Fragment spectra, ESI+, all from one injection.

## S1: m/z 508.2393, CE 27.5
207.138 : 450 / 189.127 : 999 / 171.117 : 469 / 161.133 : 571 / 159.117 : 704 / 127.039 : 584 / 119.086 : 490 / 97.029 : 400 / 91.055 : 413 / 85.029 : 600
Ion formula C22H38NO12+; adduct and structure open.
Peak assignments: 85.029: C4H5O2+; 91.055: C7H7+; 97.029: C5H5O2+; 119.086: C9H11+; 127.039: C6H7O3+; 159.117: C12H15+; 161.133: C12H17+; 171.117: C13H15+; 189.127: C13H17O+; 207.138: C13H19O2+

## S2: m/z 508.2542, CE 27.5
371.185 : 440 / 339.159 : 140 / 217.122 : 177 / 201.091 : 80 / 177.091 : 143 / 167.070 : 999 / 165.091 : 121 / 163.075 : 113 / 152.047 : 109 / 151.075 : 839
Likely formula C26H34O9 ([M+NH4]+, ion C26H38NO9+). Likely class: Dibenzylbutane lignans.
Peak assignments: 151.075: C9H11O2+; 152.047: C8H8O3+•; 163.075: C10H11O2+; 165.091: C10H13O2+; 167.070: C9H11O3+; 177.091: C11H13O2+; 201.091: C13H13O2+; 217.122: C14H17O2+; 371.185: C22H27O5+
Structure candidates for C26H34O9 [M+NH4]+, most likely first: Justin C, COc1ccc(CC(COC(C)=O)C(COC(C)=O)Cc2cc(OC)c(O)c(OC)c2)cc1OC 0.49; none of these 0.51

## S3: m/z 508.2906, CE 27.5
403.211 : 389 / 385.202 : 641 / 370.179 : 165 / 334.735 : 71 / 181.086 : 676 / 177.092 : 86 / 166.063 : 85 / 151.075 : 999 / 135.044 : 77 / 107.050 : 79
Ion formula C27H42NO8+; adduct and structure open.
Peak assignments: 107.050: C7H7O+; 135.044: C8H7O2+; 151.075: C9H11O2+; 177.092: C11H13O2+; 181.086: C10H13O3+; 403.211: C23H31O6+

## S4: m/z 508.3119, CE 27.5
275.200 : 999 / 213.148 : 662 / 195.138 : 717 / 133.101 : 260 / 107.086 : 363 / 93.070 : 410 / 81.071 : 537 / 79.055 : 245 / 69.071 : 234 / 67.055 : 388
Likely formula C24H42O10 ([M+NH4]+, ion C24H46NO10+).
Peak assignments: 67.055: C5H7+; 69.071: C5H9+; 79.055: C6H7+; 81.071: C6H9+; 93.070: C7H9+; 107.086: C8H11+; 133.101: C10H13+; 195.138: C12H19O2+; 213.148: C12H21O3+; 275.200: C18H27O2+

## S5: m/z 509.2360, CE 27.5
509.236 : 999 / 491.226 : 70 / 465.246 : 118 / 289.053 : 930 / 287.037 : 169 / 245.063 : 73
Likely formula C24H38O10 ([M+Na]+, ion C24H38NaO10+).
Peak assignments: 245.063: C8H14NaO7+; 287.037: C9H12NaO9+; 289.053: C9H14NaO9+; 465.246: C23H38NaO8+ loss of CO2; 491.226: C24H36NaO9+ loss of H2O; 509.236: C24H38NaO10+ precursor

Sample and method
Organism listed for the study: Rostellularia procumbens
Mass spectrometer: Q Exactive
Dataset: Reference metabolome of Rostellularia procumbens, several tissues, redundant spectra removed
